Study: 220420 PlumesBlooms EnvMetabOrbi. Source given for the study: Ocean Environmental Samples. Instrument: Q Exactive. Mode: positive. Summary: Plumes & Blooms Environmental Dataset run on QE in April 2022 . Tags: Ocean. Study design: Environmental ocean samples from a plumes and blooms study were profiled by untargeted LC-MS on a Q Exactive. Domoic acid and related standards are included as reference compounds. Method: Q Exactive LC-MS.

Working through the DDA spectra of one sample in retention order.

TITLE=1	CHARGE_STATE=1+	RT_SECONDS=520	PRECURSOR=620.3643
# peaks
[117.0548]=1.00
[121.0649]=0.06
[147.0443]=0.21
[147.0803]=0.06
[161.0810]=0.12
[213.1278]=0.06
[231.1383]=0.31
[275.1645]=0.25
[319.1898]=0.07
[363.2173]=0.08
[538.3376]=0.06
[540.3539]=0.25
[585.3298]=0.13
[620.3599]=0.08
Ion formula C30H54NO12+; adduct and structure open.
Assigned peaks: m/z 117.0548 C5H9O3+ | m/z 121.0649 C8H9O+ | m/z 147.0443 C9H7O2+ | m/z 147.0803 C10H11O+ | m/z 161.0810 C7H13O4+ | m/z 213.1278 C15H17O+ | m/z 231.1383 C15H19O2+ | m/z 275.1645 C17H23O3+ | m/z 319.1898 C19H27O4+ | m/z 538.3376 C29H48NO8+ (CH6O4 lost) | m/z 540.3539 C29H50NO8+ (CH4O4 lost) | m/z 620.3599 precursor

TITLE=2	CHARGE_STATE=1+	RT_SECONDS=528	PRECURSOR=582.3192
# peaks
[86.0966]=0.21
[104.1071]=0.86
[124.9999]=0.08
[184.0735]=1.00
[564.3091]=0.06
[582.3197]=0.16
Ion formula probably C30H49NO8P+. Class: Glycerophospholipids.
Assigned peaks: m/z 86.0966 C5H12N+ | m/z 104.1071 C5H14NO+ | m/z 124.9999 C2H6O4P+ | m/z 184.0735 C5H15NO4P+ | m/z 564.3091 C30H47NO7P+ (H2O lost) | m/z 582.3197 precursor

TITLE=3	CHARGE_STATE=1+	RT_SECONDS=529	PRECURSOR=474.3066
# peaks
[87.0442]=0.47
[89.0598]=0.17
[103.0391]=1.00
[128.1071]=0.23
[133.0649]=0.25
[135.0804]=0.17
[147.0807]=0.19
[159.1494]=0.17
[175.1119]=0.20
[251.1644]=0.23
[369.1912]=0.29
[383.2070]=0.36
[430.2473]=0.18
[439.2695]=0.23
Ion formula C24H44NO8+; adduct and structure open.
Assigned peaks: m/z 87.0442 C4H7O2+ | m/z 89.0598 C4H9O2+ | m/z 103.0391 C4H7O3+ | m/z 133.0649 C9H9O+ | m/z 135.0804 C9H11O+ | m/z 147.0807 C10H11O+ | m/z 175.1119 C12H15O+ | m/z 251.1644 C15H23O3+ | m/z 439.2695 C24H39O7+ (H2O + NH3 lost)

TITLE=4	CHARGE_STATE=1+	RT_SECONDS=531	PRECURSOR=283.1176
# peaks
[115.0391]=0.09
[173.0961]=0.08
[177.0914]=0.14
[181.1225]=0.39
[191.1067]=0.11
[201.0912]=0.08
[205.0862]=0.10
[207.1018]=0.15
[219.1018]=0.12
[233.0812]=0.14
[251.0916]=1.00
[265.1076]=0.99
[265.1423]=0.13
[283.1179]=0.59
Likely formula C14H18O6 ([M+H]+, ion C14H19O6+).
Assigned peaks: m/z 115.0391 C5H7O3+ | m/z 173.0961 C12H13O+ | m/z 177.0914 C11H13O2+ | m/z 181.1225 C11H17O2+ | m/z 191.1067 C12H15O2+ (C2H4O4 lost) | m/z 201.0912 C13H13O2+ (CH6O4 lost) | m/z 205.0862 C12H13O3+ (C2H6O3 lost) | m/z 207.1018 C12H15O3+ (C2H4O3 lost) | m/z 219.1018 C13H15O3+ (CH2O2 + H2O lost) | m/z 233.0812 C13H13O4+ (CH6O2 lost) | m/z 251.0916 C13H15O5+ (CH4O lost) | m/z 265.1076 C14H17O5+ (H2O lost) | m/z 283.1179 precursor

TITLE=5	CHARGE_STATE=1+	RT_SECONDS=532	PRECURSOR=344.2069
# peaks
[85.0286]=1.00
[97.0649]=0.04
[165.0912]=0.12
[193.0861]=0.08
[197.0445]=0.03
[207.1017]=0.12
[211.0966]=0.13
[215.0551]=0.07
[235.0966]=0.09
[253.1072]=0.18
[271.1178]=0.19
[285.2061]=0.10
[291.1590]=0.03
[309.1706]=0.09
acylcarnitine; CAR 10:2;O2; C17H29NO6; [M+H]+.
Assigned peaks: m/z 85.0286 C4H5O2+ | m/z 165.0912 C10H13O2+ | m/z 211.0966 C11H15O4+ | m/z 215.0551 C9H11O6+ | m/z 271.1178 C13H19O6+ (C4H11N lost) | m/z 285.2061 C16H29O4+ (CHNO2 lost) | m/z 309.1706 C17H25O5+ (H2O + NH3 lost)

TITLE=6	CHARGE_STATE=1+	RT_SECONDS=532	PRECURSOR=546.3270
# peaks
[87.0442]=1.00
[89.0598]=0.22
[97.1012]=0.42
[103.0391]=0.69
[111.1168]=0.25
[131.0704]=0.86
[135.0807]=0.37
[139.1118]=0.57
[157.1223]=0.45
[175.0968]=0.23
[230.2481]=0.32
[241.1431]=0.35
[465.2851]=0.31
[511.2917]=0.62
Ion formula C27H48NO10+; adduct and structure open.
Assigned peaks: m/z 87.0442 C4H7O2+ | m/z 89.0598 C4H9O2+ | m/z 97.1012 C7H13+ | m/z 103.0391 C4H7O3+ | m/z 111.1168 C8H15+ | m/z 131.0704 C6H11O3+ | m/z 135.0807 C9H11O+ | m/z 139.1118 C9H15O+ | m/z 157.1223 C9H17O2+ | m/z 175.0968 C8H15O4+ | m/z 230.2481 C14H32NO+ | m/z 241.1431 C13H21O4+ | m/z 465.2851 C26H41O7+ (CH7NO3 lost) | m/z 511.2917 C27H43O9+ (H2O + NH3 lost)

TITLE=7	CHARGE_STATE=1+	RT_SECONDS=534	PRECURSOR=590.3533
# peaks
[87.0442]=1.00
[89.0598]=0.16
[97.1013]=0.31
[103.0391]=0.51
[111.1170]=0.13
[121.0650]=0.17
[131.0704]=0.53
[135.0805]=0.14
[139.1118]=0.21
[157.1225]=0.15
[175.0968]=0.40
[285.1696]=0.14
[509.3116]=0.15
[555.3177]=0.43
Likely formula C29H48O11 ([M+NH4]+, ion C29H52NO11+).
Assigned peaks: m/z 87.0442 C4H7O2+ | m/z 89.0598 C4H9O2+ | m/z 97.1013 C7H13+ | m/z 103.0391 C4H7O3+ | m/z 111.1170 C8H15+ | m/z 121.0650 C8H9O+ | m/z 131.0704 C6H11O3+ | m/z 135.0805 C9H11O+ | m/z 139.1118 C9H15O+ | m/z 157.1225 C9H17O2+ | m/z 175.0968 C8H15O4+ | m/z 285.1696 C15H25O5+ | m/z 509.3116 C28H45O8+ (CH7NO3 lost) | m/z 555.3177 C29H47O10+ (H2O + NH3 lost)

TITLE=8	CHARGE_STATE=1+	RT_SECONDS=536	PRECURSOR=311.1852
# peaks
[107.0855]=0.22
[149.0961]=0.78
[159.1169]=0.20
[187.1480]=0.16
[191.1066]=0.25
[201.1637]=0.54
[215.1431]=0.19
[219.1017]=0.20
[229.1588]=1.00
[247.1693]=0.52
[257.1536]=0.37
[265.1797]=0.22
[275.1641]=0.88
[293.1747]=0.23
Level 3: related to the [M+H]+ ion of 5,8-Dihydroxy-3,5,8-trimethyl-4a,5,6,7,7a,8,9,9a-octahydroazuleno[6,5-b]furan-2(4H)-one, CC1=C2CC3C(CCC3(C)O)C(C)(O)CC2OC1=O, with +C2H4O (+44.0262 Da). So [M+H]+ of C17H26O5. The formula is firmer than the structure.
Assigned peaks: m/z 107.0855 C8H11+ | m/z 149.0961 C10H13O+ | m/z 159.1169 C12H15+ | m/z 187.1480 C14H19+ | m/z 191.1066 C12H15O2+ | m/z 215.1431 C15H19O+ (C2H8O4 lost) | m/z 229.1588 C16H21O+ (CH6O4 lost) | m/z 247.1693 C16H23O2+ (CH2O2 + H2O lost) | m/z 257.1536 C17H21O2+ (3 H2O lost) | m/z 275.1641 C17H23O3+ (2 H2O lost) | m/z 293.1747 C17H25O4+ (H2O lost)

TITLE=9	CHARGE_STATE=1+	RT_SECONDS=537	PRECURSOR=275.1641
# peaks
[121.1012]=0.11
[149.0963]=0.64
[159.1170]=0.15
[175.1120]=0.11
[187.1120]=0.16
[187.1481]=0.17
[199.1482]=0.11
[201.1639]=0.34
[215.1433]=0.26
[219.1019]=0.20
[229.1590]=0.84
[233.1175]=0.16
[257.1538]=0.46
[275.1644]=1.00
Ion formula C17H23O3+; adduct and structure open. May be an in-source fragment of 8.
Assigned peaks: m/z 121.1012 C9H13+ | m/z 149.0963 C10H13O+ | m/z 159.1170 C12H15+ | m/z 175.1120 C12H15O+ | m/z 187.1120 C13H15O+ (C4H8O2 lost) | m/z 187.1481 C14H19+ (C3H4O3 lost) | m/z 199.1482 C15H19+ (C2H4O3 lost) | m/z 201.1639 C15H21+ (C2H2O3 lost) | m/z 215.1433 C15H19O+ (C2H4O2 lost) | m/z 219.1019 C13H15O3+ (C4H8 lost) | m/z 229.1590 C16H21O+ (CH2O2 lost) | m/z 233.1175 C14H17O3+ (C3H6 lost) | m/z 257.1538 C17H21O2+ (H2O lost) | m/z 275.1644 precursor

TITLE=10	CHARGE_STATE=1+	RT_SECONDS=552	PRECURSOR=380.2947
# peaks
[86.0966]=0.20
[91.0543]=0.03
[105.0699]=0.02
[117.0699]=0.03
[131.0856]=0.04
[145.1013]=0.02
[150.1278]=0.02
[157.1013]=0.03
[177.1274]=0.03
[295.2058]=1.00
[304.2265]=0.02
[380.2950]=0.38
Ion formula C26H38NO+; adduct and structure open.
Assigned peaks: m/z 86.0966 C5H12N+ | m/z 131.0856 C10H11+ | m/z 295.2058 C21H27O+ (C5H11N lost) | m/z 380.2950 precursor

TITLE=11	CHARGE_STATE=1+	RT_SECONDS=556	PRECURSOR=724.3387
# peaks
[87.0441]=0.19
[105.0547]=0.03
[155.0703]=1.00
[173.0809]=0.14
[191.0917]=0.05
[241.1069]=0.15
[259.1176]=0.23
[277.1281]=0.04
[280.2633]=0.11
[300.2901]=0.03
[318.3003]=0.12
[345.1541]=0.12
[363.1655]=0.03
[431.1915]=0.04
Likely formula C32H50O17 ([M+NH4]+, ion C32H54NO17+). Class: Carboxylic acids and derivatives.
Possible structures for C32H50O17 [M+NH4]+ (probability): CC(O)CC(=O)OC(C)CC(=O)OC(C)CC(=O)OC(C)CC(=O)OC(C)CC(=O)OC(C)CC(=O)OC(C)CC(=O)OC(C)CC(=O)O (in silico), p=0.24 | other, p=0.76
Assigned peaks: m/z 87.0441 C4H7O2+ | m/z 155.0703 C8H11O3+ | m/z 173.0809 C8H13O4+ | m/z 191.0917 C8H15O5+ | m/z 241.1069 C12H17O5+ | m/z 259.1176 C12H19O6+ | m/z 277.1281 C12H21O7+ | m/z 280.2633 C18H34NO+ | m/z 318.3003 C18H40NO3+ | m/z 345.1541 C16H25O8+ | m/z 431.1915 C20H31O10+

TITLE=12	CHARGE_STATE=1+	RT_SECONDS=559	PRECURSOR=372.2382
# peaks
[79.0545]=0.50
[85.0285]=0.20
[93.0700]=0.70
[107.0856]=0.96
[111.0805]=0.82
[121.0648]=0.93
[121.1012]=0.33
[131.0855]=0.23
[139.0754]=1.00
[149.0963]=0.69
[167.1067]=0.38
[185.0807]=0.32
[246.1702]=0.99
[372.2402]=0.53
Ion formula probably C19H34NO6+.
Assigned peaks: m/z 79.0545 C6H7+ | m/z 85.0285 C4H5O2+ | m/z 93.0700 C7H9+ | m/z 107.0856 C8H11+ | m/z 111.0805 C7H11O+ | m/z 121.0648 C8H9O+ | m/z 121.1012 C9H13+ | m/z 131.0855 C10H11+ | m/z 139.0754 C8H11O2+ | m/z 149.0963 C10H13O+ | m/z 167.1067 C10H15O2+ | m/z 185.0807 C9H13O4+ | m/z 246.1702 C12H24NO4+ | m/z 372.2402 precursor

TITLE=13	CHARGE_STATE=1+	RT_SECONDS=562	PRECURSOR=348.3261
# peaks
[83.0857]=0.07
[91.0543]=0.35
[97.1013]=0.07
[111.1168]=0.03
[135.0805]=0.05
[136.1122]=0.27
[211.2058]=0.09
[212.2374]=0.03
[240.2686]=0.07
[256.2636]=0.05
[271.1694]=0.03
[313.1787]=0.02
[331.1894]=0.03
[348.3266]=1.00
Ion formula C23H42NO+; adduct and structure open.
Possible structures for C23H42NO [M]+ (probability): CCCCCCCCCCCCCC(O)[N+](C)(C)Cc1ccccc1 (in silico), p=0.05 | benzyl-(1-hydroxytetradecan-2-yl)-dimethylazanium, CCCCCCCCCCCCC(CO)[N+](C)(C)Cc1ccccc1, p=0.03 | CCCCCCCCCCC(O)CCC[N+](C)(C)Cc1ccccc1 (in silico), p=0.03 | CCCCCCCCCCCCC(O)C[N+](C)(C)Cc1ccccc1 (in silico), p=0.03 | other, p=0.86
Assigned peaks: m/z 83.0857 C6H11+ | m/z 91.0543 C7H7+ | m/z 97.1013 C7H13+ | m/z 111.1168 C8H15+ | m/z 135.0805 C9H11O+ | m/z 136.1122 C9H14N+ | m/z 211.2058 C14H27O+ | m/z 212.2374 C14H30N+ | m/z 240.2686 C16H34N+ | m/z 256.2636 C16H34NO+ (C7H8 lost) | m/z 348.3266 precursor

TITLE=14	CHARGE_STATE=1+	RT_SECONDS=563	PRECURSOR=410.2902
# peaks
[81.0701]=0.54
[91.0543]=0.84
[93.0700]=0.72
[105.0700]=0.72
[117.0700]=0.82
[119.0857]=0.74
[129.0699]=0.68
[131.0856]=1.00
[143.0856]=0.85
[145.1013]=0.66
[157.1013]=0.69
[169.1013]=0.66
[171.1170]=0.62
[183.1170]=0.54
Ion formula C23H40NO5+; adduct and structure open.
Assigned peaks: m/z 81.0701 C6H9+ | m/z 91.0543 C7H7+ | m/z 93.0700 C7H9+ | m/z 105.0700 C8H9+ | m/z 117.0700 C9H9+ | m/z 119.0857 C9H11+ | m/z 129.0699 C10H9+ | m/z 131.0856 C10H11+ | m/z 143.0856 C11H11+ | m/z 145.1013 C11H13+ | m/z 157.1013 C12H13+ | m/z 169.1013 C13H13+ | m/z 171.1170 C13H15+ | m/z 183.1170 C14H15+

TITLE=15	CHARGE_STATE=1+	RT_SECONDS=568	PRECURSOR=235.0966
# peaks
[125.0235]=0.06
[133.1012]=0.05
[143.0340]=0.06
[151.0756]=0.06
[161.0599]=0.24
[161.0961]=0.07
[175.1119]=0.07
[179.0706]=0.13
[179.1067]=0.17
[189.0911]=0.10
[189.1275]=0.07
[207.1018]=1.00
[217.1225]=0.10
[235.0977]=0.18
Ion formula C13H15O4+; adduct and structure open.
Assigned peaks: m/z 125.0235 C6H5O3+ | m/z 133.1012 C10H13+ | m/z 143.0340 C6H7O4+ (C7H8 lost) | m/z 151.0756 C9H11O2+ (C4H4O2 lost) | m/z 161.0599 C10H9O2+ (C3H6O2 lost) | m/z 161.0961 C11H13O+ (C2H2O3 lost) | m/z 179.0706 C10H11O3+ (C3H4O lost) | m/z 179.1067 C11H15O2+ (C2O2 lost) | m/z 189.0911 C12H13O2+ (CH2O2 lost) | m/z 207.1018 C12H15O3+ (CO lost) | m/z 235.0977 precursor

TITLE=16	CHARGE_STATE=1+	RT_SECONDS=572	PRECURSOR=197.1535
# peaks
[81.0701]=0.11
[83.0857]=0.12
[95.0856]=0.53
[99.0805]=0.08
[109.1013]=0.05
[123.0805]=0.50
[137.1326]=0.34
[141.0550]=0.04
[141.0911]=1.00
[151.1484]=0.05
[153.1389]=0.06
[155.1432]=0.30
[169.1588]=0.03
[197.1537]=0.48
Ion formula C12H21O2+; adduct and structure open.
Assigned peaks: m/z 81.0701 C6H9+ | m/z 83.0857 C6H11+ | m/z 95.0856 C7H11+ | m/z 99.0805 C6H11O+ (C6H10O lost) | m/z 109.1013 C8H13+ (C4H8O2 lost) | m/z 123.0805 C8H11O+ (C4H10O lost) | m/z 137.1326 C10H17+ (C2H4O2 lost) | m/z 141.0911 C8H13O2+ (C4H8 lost) | m/z 151.1484 C11H19+ (CH2O2 lost) | m/z 155.1432 C10H19O+ (C2H2O lost) | m/z 197.1537 precursor

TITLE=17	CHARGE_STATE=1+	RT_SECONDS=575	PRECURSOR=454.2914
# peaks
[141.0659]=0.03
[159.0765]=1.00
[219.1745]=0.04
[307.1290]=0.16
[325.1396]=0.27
Likely formula C23H36N2O6 ([M+NH4]+, ion C23H40N3O6+). Class: Carboxylic acids and derivatives.
Possible structures for C23H36N2O6 [M+NH4]+ (probability): CC(C)(C)c1cc(CCC(=O)OCCNC(=O)C(=O)NCCO)cc(C(C)(C)C)c1O (in silico), p=0.23 | other, p=0.77
Assigned peaks: m/z 159.0765 C6H11N2O3+ | m/z 219.1745 C15H23O+ | m/z 325.1396 C15H21N2O6+

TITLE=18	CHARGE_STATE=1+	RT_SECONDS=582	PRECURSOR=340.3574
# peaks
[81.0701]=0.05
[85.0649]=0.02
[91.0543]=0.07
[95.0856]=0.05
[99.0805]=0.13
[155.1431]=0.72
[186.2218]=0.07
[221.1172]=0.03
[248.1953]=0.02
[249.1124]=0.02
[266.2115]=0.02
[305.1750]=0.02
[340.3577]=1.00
Ion formula C22H46NO+; adduct and structure open.
Assigned peaks: m/z 81.0701 C6H9+ | m/z 95.0856 C7H11+ | m/z 99.0805 C6H11O+ | m/z 155.1431 C10H19O+ | m/z 186.2218 C12H28N+ | m/z 340.3577 precursor

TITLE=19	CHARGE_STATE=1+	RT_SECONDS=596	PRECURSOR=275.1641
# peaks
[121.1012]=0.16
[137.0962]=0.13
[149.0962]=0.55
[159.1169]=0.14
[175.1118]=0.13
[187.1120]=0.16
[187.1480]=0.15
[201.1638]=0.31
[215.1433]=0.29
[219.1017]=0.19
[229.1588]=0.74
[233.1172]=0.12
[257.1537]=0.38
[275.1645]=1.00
Ion formula C17H23O3+; adduct and structure open.
Assigned peaks: m/z 121.1012 C9H13+ | m/z 137.0962 C9H13O+ | m/z 149.0962 C10H13O+ | m/z 159.1169 C12H15+ | m/z 175.1118 C12H15O+ | m/z 187.1120 C13H15O+ (C4H8O2 lost) | m/z 187.1480 C14H19+ (C3H4O3 lost) | m/z 201.1638 C15H21+ (C2H2O3 lost) | m/z 215.1433 C15H19O+ (C2H4O2 lost) | m/z 219.1017 C13H15O3+ (C4H8 lost) | m/z 229.1588 C16H21O+ (CH2O2 lost) | m/z 233.1172 C14H17O3+ (C3H6 lost) | m/z 257.1537 C17H21O2+ (H2O lost) | m/z 275.1645 precursor

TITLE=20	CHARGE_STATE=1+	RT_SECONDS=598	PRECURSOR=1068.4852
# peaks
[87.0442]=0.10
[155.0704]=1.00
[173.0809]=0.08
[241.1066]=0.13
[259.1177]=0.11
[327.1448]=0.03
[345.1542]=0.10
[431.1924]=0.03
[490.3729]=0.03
Likely formula C48H74O25 ([M+NH4]+, ion C48H78NO25+). Class: Carboxylic acids and derivatives.
Possible structures for C48H74O25 [M+NH4]+ (probability): CC(O)CC(=O)OC(C)CC(=O)OC(C)CC(=O)OC(C)CC(=O)OC(C)CC(=O)OC(C)CC(=O)OC(C)CC(=O)OC(C)CC(=O)OC(C)CC(=O)OC(C)CC(=O)OC(C)CC(=O)OC(C)CC(=O)O (in silico), p=0.21 | other, p=0.79
Assigned peaks: m/z 87.0442 C4H7O2+ | m/z 155.0704 C8H11O3+ | m/z 173.0809 C8H13O4+ | m/z 241.1066 C12H17O5+ | m/z 259.1177 C12H19O6+ | m/z 345.1542 C16H25O8+

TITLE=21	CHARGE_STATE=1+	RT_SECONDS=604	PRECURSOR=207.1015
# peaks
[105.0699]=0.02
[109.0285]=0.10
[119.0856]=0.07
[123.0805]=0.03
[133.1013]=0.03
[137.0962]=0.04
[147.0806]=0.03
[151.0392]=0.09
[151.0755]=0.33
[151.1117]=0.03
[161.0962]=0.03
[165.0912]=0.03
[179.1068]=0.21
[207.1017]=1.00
Ion formula C12H15O3+; adduct and structure open.
Assigned peaks: m/z 105.0699 C8H9+ | m/z 109.0285 C6H5O2+ (C6H10O lost) | m/z 119.0856 C9H11+ (C3H4O3 lost) | m/z 123.0805 C8H11O+ (C4H4O2 lost) | m/z 133.1013 C10H13+ (C2H2O3 lost) | m/z 137.0962 C9H13O+ (C3H2O2 lost) | m/z 147.0806 C10H11O+ (C2H4O2 lost) | m/z 151.0392 C8H7O3+ (C4H8 lost) | m/z 151.0755 C9H11O2+ (C3H4O lost) | m/z 151.1117 C10H15O+ (C2O2 lost) | m/z 161.0962 C11H13O+ (CH2O2 lost) | m/z 165.0912 C10H13O2+ (C2H2O lost) | m/z 179.1068 C11H15O2+ (CO lost) | m/z 207.1017 precursor

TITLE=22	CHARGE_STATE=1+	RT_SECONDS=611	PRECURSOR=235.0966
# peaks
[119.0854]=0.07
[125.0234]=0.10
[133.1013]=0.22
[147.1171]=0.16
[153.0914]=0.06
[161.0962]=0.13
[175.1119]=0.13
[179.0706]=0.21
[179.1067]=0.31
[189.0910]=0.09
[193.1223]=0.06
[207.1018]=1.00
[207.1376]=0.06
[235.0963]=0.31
Ion formula C13H15O4+; adduct and structure open.
Assigned peaks: m/z 119.0854 C9H11+ | m/z 125.0234 C6H5O3+ | m/z 133.1013 C10H13+ | m/z 147.1171 C11H15+ (C2O4 lost) | m/z 153.0914 C9H13O2+ (C4H2O2 lost) | m/z 161.0962 C11H13O+ (C2H2O3 lost) | m/z 179.0706 C10H11O3+ (C3H4O lost) | m/z 179.1067 C11H15O2+ (C2O2 lost) | m/z 189.0910 C12H13O2+ (CH2O2 lost) | m/z 207.1018 C12H15O3+ (CO lost) | m/z 235.0963 precursor

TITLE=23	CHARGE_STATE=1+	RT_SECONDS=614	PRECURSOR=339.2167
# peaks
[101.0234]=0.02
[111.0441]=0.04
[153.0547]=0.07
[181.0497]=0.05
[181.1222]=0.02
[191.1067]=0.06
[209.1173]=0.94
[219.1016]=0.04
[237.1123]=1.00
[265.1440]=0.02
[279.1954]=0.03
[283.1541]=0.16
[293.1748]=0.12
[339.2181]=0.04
Likely formula C19H30O5 ([M+H]+, ion C19H31O5+). Class: Carboxylic acids and derivatives.
Assigned peaks: m/z 153.0547 C8H9O3+ | m/z 181.0497 C9H9O4+ | m/z 191.1067 C12H15O2+ | m/z 209.1173 C12H17O3+ | m/z 237.1123 C13H17O4+ | m/z 283.1541 C15H23O5+ (C4H8 lost) | m/z 293.1748 C17H25O4+ (C2H6O lost) | m/z 339.2181 precursor

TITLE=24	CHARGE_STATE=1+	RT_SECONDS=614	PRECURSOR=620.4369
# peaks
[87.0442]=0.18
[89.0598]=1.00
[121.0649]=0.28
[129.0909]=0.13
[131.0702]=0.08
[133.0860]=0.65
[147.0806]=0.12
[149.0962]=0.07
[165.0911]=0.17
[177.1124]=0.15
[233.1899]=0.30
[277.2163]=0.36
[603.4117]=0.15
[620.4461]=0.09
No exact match. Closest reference: Nonoxynol-9, CCCCCCCCCc1ccc(OCCOCCOCCOCCOCCOCCOCCOCCOCCO)cc1 ([M+NH4]+ 634.4525), shifted by -14.0157 (-CH2). Formula C32H58O10, [M+NH4]+. Likely change: one CH2 fewer (demethylated form or lower homolog). Treat the relationship as a lead only.
Assigned peaks: m/z 87.0442 C4H7O2+ | m/z 89.0598 C4H9O2+ | m/z 121.0649 C8H9O+ | m/z 131.0702 C6H11O3+ | m/z 133.0860 C6H13O3+ | m/z 147.0806 C10H11O+ | m/z 149.0962 C10H13O+ | m/z 165.0911 C10H13O2+ | m/z 177.1124 C8H17O4+ | m/z 233.1899 C16H25O+ | m/z 277.2163 C18H29O2+ | m/z 603.4117 C32H59O10+ (NH3 lost)

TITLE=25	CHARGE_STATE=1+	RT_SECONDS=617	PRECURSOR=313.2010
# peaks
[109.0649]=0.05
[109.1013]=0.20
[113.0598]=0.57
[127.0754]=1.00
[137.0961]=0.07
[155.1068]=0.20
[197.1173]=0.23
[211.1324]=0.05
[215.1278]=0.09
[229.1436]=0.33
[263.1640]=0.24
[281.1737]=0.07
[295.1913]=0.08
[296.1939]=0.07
Ion formula C17H29O5+; adduct and structure open.
Assigned peaks: m/z 109.0649 C7H9O+ | m/z 109.1013 C8H13+ | m/z 113.0598 C6H9O2+ | m/z 127.0754 C7H11O2+ | m/z 137.0961 C9H13O+ | m/z 155.1068 C9H15O2+ | m/z 197.1173 C11H17O3+ | m/z 211.1324 C12H19O3+ | m/z 215.1278 C11H19O4+ (C6H10O lost) | m/z 229.1436 C12H21O4+ (C5H8O lost) | m/z 263.1640 C16H23O3+ (CH6O2 lost) | m/z 295.1913 C17H27O4+ (H2O lost)

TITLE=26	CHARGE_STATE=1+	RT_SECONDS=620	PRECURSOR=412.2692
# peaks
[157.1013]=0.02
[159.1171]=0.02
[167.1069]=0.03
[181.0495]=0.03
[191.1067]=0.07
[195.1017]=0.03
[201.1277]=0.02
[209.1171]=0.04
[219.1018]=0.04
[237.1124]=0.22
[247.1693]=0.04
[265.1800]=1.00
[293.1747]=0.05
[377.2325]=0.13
Likely formula C22H34O6 ([M+NH4]+, ion C22H38NO6+).
Assigned peaks: m/z 191.1067 C12H15O2+ | m/z 237.1124 C13H17O4+ | m/z 265.1800 C16H25O3+ | m/z 293.1747 C17H25O4+ | m/z 377.2325 C22H33O5+ (H2O + NH3 lost)

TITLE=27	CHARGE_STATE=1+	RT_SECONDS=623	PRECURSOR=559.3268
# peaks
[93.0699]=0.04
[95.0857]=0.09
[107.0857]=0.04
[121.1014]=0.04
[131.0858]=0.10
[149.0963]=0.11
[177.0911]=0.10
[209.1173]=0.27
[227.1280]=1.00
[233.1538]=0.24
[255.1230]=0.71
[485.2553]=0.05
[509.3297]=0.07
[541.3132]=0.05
Ion formula probably C32H47O8+.
Assigned peaks: m/z 95.0857 C7H11+ | m/z 107.0857 C8H11+ | m/z 131.0858 C10H11+ | m/z 149.0963 C10H13O+ | m/z 177.0911 C11H13O2+ | m/z 209.1173 C12H17O3+ | m/z 227.1280 C12H19O4+ | m/z 233.1538 C15H21O2+ | m/z 255.1230 C13H19O5+

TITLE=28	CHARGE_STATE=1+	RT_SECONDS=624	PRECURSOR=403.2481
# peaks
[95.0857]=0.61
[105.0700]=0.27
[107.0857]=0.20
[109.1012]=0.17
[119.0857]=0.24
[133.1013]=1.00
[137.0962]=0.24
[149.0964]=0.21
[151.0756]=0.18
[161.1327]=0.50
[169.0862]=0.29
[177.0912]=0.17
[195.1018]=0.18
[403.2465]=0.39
Ion formula C24H35O5+; adduct and structure open.
Assigned peaks: m/z 95.0857 C7H11+ | m/z 105.0700 C8H9+ | m/z 107.0857 C8H11+ | m/z 109.1012 C8H13+ | m/z 119.0857 C9H11+ | m/z 133.1013 C10H13+ | m/z 137.0962 C9H13O+ | m/z 149.0964 C10H13O+ | m/z 151.0756 C9H11O2+ | m/z 161.1327 C12H17+ | m/z 169.0862 C9H13O3+ | m/z 177.0912 C11H13O2+ | m/z 195.1018 C11H15O3+ | m/z 403.2465 precursor

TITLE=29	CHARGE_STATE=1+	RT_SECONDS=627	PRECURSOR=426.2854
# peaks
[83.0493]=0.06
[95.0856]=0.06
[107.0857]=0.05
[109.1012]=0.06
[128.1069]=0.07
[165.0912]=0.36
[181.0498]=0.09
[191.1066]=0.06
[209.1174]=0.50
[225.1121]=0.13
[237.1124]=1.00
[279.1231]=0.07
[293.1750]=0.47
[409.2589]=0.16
Ion formula C23H40NO6+; adduct and structure open.
Assigned peaks: m/z 83.0493 C5H7O+ | m/z 95.0856 C7H11+ | m/z 107.0857 C8H11+ | m/z 109.1012 C8H13+ | m/z 165.0912 C10H13O2+ | m/z 181.0498 C9H9O4+ | m/z 191.1066 C12H15O2+ | m/z 209.1174 C12H17O3+ | m/z 225.1121 C12H17O4+ | m/z 237.1124 C13H17O4+ | m/z 293.1750 C17H25O4+ | m/z 409.2589 C23H37O6+ (NH3 lost)

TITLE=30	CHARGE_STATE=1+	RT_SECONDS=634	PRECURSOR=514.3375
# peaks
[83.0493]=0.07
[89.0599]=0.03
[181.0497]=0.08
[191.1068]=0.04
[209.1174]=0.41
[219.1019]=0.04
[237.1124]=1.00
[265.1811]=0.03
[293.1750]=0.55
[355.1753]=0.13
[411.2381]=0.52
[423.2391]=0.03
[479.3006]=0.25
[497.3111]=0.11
Ion formula C27H48NO8+; adduct and structure open.
Assigned peaks: m/z 83.0493 C5H7O+ | m/z 181.0497 C9H9O4+ | m/z 209.1174 C12H17O3+ | m/z 237.1124 C13H17O4+ | m/z 293.1750 C17H25O4+ | m/z 355.1753 C18H27O7+ | m/z 411.2381 C22H35O7+ | m/z 479.3006 C27H43O7+ (H2O + NH3 lost) | m/z 497.3111 C27H45O8+ (NH3 lost)
